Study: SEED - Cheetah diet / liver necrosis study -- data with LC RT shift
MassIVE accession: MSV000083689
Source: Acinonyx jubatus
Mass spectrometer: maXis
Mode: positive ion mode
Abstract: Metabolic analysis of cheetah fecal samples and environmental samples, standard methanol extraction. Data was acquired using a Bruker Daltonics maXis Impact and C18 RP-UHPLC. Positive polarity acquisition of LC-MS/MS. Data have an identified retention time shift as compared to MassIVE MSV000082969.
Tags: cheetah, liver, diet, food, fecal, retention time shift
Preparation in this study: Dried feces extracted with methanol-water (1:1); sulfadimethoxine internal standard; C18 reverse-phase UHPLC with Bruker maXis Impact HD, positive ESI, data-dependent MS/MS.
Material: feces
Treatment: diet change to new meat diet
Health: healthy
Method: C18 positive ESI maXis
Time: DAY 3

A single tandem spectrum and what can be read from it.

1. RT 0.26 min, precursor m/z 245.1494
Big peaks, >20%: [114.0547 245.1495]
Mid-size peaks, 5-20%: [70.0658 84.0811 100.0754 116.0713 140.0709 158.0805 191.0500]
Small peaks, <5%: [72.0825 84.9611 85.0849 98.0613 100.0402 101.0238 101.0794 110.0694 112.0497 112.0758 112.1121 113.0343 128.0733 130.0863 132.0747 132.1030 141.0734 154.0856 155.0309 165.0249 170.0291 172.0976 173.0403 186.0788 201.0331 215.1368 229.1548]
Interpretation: Composition C11H21N2O4+; not identified further.
Assigned peaks: 245.1495 precursor; 172.0976 C8H14NO3+ (C3H7NO lost); 158.0805 C7H12NO3+ (C4H9NO lost); 154.0856 C8H12NO2+ (C3H9NO2 lost); 140.0709 C7H10NO2+ (C4H11NO2 lost); 130.0863 C6H12NO2+ (C5H9NO2 lost); 116.0713 C5H10NO2+ (C6H11NO2 lost); 114.0547 C5H8NO2+ (C6H13NO2 lost); 113.0343 C4H5N2O2+ (C7H16O2 lost); 112.1121 C7H14N+ (C4H7NO4 lost); 112.0758 C6H10NO+ (C5H11NO3 lost); 101.0238 C4H5O3+ (C7H16N2O lost); 100.0754 C5H10NO+ (C6H11NO3 lost); 100.0402 C4H6NO2+ (C7H15NO2 lost); 84.0811 C5H10N+ (C6H11NO4 lost); 70.0658 C4H8N+ (C7H13NO4 lost)
